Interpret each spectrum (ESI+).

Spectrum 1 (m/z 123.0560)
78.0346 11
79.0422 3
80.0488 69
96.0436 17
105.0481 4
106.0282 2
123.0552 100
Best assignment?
Best structure, with high confidence: Nicotinamide, NC(=O)c1cccnc1 (C6H6N2O, [M+H]+). Likely class: Pyridines and derivatives. Retention 3.7 min.
Ranked candidates for C6H6N2O [M+H]+: Nicotinamide, NC(=O)c1cccnc1: 91%; other: 9%
Annotated peaks: 123.0552 C6H7N2O+ (precursor); 96.0436 C5H6NO+ loss of HCN; 80.0488 C5H6N+ loss of HNCO; 78.0346 C5H4N+ loss of CH3NO

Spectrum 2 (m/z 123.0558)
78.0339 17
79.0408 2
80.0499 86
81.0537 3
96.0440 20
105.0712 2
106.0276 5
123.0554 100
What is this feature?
Best structure, with high confidence: Nicotinamide, NC(=O)c1cccnc1 (C6H6N2O, [M+H]+). Likely class: Pyridines and derivatives. Retention 3.8 min.
Ranked candidates for C6H6N2O [M+H]+: Nicotinamide, NC(=O)c1cccnc1: 91%; other: 9%
Annotated peaks: 123.0554 C6H7N2O+ (precursor); 106.0276 C6H4NO+ loss of NH3; 96.0440 C5H6NO+ loss of HCN; 80.0499 C5H6N+ loss of HNCO; 78.0339 C5H4N+ loss of CH3NO

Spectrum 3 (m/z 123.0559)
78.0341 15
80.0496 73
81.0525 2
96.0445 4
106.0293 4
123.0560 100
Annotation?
Best structure, with high confidence: Nicotinamide, NC(=O)c1cccnc1 (C6H6N2O, [M+H]+). Likely class: Pyridines and derivatives. Retention 3.8 min.
Ranked candidates for C6H6N2O [M+H]+: Nicotinamide, NC(=O)c1cccnc1: 90%; other: 10%
Annotated peaks: 123.0560 C6H7N2O+ (precursor); 106.0293 C6H4NO+ loss of NH3; 96.0445 C5H6NO+ loss of HCN; 80.0496 C5H6N+ loss of HNCO; 78.0341 C5H4N+ loss of CH3NO

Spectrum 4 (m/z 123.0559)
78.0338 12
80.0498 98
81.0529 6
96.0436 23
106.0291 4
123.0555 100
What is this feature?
Best structure, with high confidence: Nicotinamide, NC(=O)c1cccnc1 (C6H6N2O, [M+H]+). Likely class: Pyridines and derivatives. Retention 3.8 min.
Ranked candidates for C6H6N2O [M+H]+: Nicotinamide, NC(=O)c1cccnc1: 90%; other: 10%
Annotated peaks: 123.0555 C6H7N2O+ (precursor); 106.0291 C6H4NO+ loss of NH3; 96.0436 C5H6NO+ loss of HCN; 80.0498 C5H6N+ loss of HNCO; 78.0338 C5H4N+ loss of CH3NO

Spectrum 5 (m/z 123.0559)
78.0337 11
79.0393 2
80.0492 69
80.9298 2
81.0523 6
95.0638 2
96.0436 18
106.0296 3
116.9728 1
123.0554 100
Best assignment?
Best structure, with high confidence: Nicotinamide, NC(=O)c1cccnc1 (C6H6N2O, [M+H]+). Likely class: Pyridines and derivatives. Retention 3.9 min.
Ranked candidates for C6H6N2O [M+H]+: Nicotinamide, NC(=O)c1cccnc1: 90%; other: 10%
Annotated peaks: 123.0554 C6H7N2O+ (precursor); 96.0436 C5H6NO+ loss of HCN; 80.0492 C5H6N+ loss of HNCO; 78.0337 C5H4N+ loss of CH3NO

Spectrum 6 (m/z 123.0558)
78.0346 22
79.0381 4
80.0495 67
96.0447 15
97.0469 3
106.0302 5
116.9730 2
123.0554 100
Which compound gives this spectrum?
Best structure, with high confidence: Nicotinamide, NC(=O)c1cccnc1 (C6H6N2O, [M+H]+). Likely class: Pyridines and derivatives. Retention 3.9 min.
Ranked candidates for C6H6N2O [M+H]+: Nicotinamide, NC(=O)c1cccnc1: 91%; other: 9%
Annotated peaks: 123.0554 C6H7N2O+ (precursor); 106.0302 C6H4NO+ loss of NH3; 96.0447 C5H6NO+ loss of HCN; 80.0495 C5H6N+ loss of HNCO; 78.0346 C5H4N+ loss of CH3NO

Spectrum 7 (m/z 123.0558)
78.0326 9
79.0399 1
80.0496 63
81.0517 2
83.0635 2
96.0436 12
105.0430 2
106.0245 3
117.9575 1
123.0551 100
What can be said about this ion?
Best structure, with high confidence: Nicotinamide, NC(=O)c1cccnc1 (C6H6N2O, [M+H]+). Likely class: Pyridines and derivatives. Retention 3.9 min.
Ranked candidates for C6H6N2O [M+H]+: Nicotinamide, NC(=O)c1cccnc1: 90%; other: 10%
Annotated peaks: 123.0551 C6H7N2O+ (precursor); 96.0436 C5H6NO+ loss of HCN; 80.0496 C5H6N+ loss of HNCO; 78.0326 C5H4N+ loss of CH3NO

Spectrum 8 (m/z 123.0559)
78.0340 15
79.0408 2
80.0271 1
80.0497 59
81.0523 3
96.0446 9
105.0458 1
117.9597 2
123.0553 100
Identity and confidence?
Best structure, with high confidence: Nicotinamide, NC(=O)c1cccnc1 (C6H6N2O, [M+H]+). Retention 4.0 min.
Ranked candidates for C6H6N2O [M+H]+: Nicotinamide, NC(=O)c1cccnc1: 90%; other: 10%
Annotated peaks: 123.0553 C6H7N2O+ (precursor); 96.0446 C5H6NO+ loss of HCN; 80.0497 C5H6N+ loss of HNCO; 78.0340 C5H4N+ loss of CH3NO

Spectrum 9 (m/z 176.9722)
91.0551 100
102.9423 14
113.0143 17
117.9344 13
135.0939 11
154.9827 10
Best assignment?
Not annotated. Retention 4.0 min.

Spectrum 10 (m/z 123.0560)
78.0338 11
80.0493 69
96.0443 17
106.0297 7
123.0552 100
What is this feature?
Best structure, with high confidence: Nicotinamide, NC(=O)c1cccnc1 (C6H6N2O, [M+H]+). Likely class: Pyridines and derivatives. Retention 4.0 min.
Ranked candidates for C6H6N2O [M+H]+: Nicotinamide, NC(=O)c1cccnc1: 90%; other: 10%
Annotated peaks: 123.0552 C6H7N2O+ (precursor); 106.0297 C6H4NO+ loss of NH3; 96.0443 C5H6NO+ loss of HCN; 80.0493 C5H6N+ loss of HNCO; 78.0338 C5H4N+ loss of CH3NO

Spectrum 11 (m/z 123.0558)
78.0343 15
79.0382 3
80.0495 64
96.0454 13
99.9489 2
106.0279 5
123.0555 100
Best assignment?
Best structure, with high confidence: Nicotinamide, NC(=O)c1cccnc1 (C6H6N2O, [M+H]+). Likely class: Pyridines and derivatives. Retention 4.1 min.
Ranked candidates for C6H6N2O [M+H]+: Nicotinamide, NC(=O)c1cccnc1: 90%; other: 10%
Annotated peaks: 123.0555 C6H7N2O+ (precursor); 106.0279 C6H4NO+ loss of NH3; 96.0454 C5H6NO+ loss of HCN; 80.0495 C5H6N+ loss of HNCO; 78.0343 C5H4N+ loss of CH3NO

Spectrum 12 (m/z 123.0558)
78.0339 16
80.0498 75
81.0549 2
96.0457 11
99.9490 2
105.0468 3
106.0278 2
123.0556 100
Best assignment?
Best structure, with high confidence: Nicotinamide, NC(=O)c1cccnc1 (C6H6N2O, [M+H]+). Likely class: Pyridines and derivatives. Retention 4.1 min.
Ranked candidates for C6H6N2O [M+H]+: Nicotinamide, NC(=O)c1cccnc1: 90%; other: 10%
Annotated peaks: 123.0556 C6H7N2O+ (precursor); 96.0457 C5H6NO+ loss of HCN; 80.0498 C5H6N+ loss of HNCO; 78.0339 C5H4N+ loss of CH3NO

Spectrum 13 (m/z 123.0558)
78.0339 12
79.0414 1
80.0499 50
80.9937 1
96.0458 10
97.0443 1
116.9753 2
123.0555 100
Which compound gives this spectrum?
Best structure, with high confidence: Nicotinamide, NC(=O)c1cccnc1 (C6H6N2O, [M+H]+). Likely class: Pyridines and derivatives. Retention 4.1 min.
Ranked candidates for C6H6N2O [M+H]+: Nicotinamide, NC(=O)c1cccnc1: 90%; other: 10%
Annotated peaks: 123.0555 C6H7N2O+ (precursor); 96.0458 C5H6NO+ loss of HCN; 80.0499 C5H6N+ loss of HNCO; 78.0339 C5H4N+ loss of CH3NO

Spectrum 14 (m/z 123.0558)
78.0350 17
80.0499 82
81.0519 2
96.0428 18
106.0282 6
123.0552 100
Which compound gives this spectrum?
Best structure, with high confidence: Nicotinamide, NC(=O)c1cccnc1 (C6H6N2O, [M+H]+). Likely class: Pyridines and derivatives. Retention 4.2 min.
Ranked candidates for C6H6N2O [M+H]+: Nicotinamide, NC(=O)c1cccnc1: 90%; other: 10%
Annotated peaks: 123.0552 C6H7N2O+ (precursor); 106.0282 C6H4NO+ loss of NH3; 96.0428 C5H6NO+ loss of HCN; 80.0499 C5H6N+ loss of HNCO; 78.0350 C5H4N+ loss of CH3NO

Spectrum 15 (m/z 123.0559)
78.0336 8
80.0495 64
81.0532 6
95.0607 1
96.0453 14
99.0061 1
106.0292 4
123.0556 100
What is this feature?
Best structure, with high confidence: Nicotinamide, NC(=O)c1cccnc1 (C6H6N2O, [M+H]+). Retention 4.3 min.
Ranked candidates for C6H6N2O [M+H]+: Nicotinamide, NC(=O)c1cccnc1: 90%; other: 10%
Annotated peaks: 123.0556 C6H7N2O+ (precursor); 106.0292 C6H4NO+ loss of NH3; 96.0453 C5H6NO+ loss of HCN; 80.0495 C5H6N+ loss of HNCO; 78.0336 C5H4N+ loss of CH3NO

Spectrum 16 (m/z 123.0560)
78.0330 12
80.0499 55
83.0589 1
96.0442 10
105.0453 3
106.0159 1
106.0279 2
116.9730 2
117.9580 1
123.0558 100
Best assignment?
Best structure, with high confidence: Nicotinamide, NC(=O)c1cccnc1 (C6H6N2O, [M+H]+). Likely class: Pyridines and derivatives. Retention 4.3 min.
Ranked candidates for C6H6N2O [M+H]+: Nicotinamide, NC(=O)c1cccnc1: 90%; other: 10%
Annotated peaks: 123.0558 C6H7N2O+ (precursor); 105.0453 C6H5N2+ loss of H2O; 96.0442 C5H6NO+ loss of HCN; 80.0499 C5H6N+ loss of HNCO; 78.0330 C5H4N+ loss of CH3NO

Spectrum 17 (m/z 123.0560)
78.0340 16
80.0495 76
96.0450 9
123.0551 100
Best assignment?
Best structure, with high confidence: Nicotinamide, NC(=O)c1cccnc1 (C6H6N2O, [M+H]+). Likely class: Pyridines and derivatives. Retention 4.3 min.
Ranked candidates for C6H6N2O [M+H]+: Nicotinamide, NC(=O)c1cccnc1: 90%; other: 10%
Annotated peaks: 123.0551 C6H7N2O+ (precursor); 96.0450 C5H6NO+ loss of HCN; 80.0495 C5H6N+ loss of HNCO; 78.0340 C5H4N+ loss of CH3NO

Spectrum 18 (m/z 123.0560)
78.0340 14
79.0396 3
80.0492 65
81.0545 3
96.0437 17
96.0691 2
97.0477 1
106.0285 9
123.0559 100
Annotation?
Best structure, with high confidence: Nicotinamide, NC(=O)c1cccnc1 (C6H6N2O, [M+H]+). Likely class: Pyridines and derivatives. Retention 4.3 min.
Ranked candidates for C6H6N2O [M+H]+: Nicotinamide, NC(=O)c1cccnc1: 91%; other: 9%
Annotated peaks: 123.0559 C6H7N2O+ (precursor); 106.0285 C6H4NO+ loss of NH3; 96.0437 C5H6NO+ loss of HCN; 80.0492 C5H6N+ loss of HNCO; 78.0340 C5H4N+ loss of CH3NO

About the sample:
Instrument: maXis
Preparation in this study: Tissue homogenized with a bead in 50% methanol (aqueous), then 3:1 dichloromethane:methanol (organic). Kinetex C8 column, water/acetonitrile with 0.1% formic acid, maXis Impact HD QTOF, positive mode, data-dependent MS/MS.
Study design: Mice were infected with Leishmania major in the footpad, and infected and uninfected footpad tissue was collected to profile host metabolite changes in cutaneous leishmaniasis. Tissue was extracted with aqueous and organic solvents and analysed by untargeted LC-MS/MS.
Method: aqueous extract
Run type: pooled QC
Title: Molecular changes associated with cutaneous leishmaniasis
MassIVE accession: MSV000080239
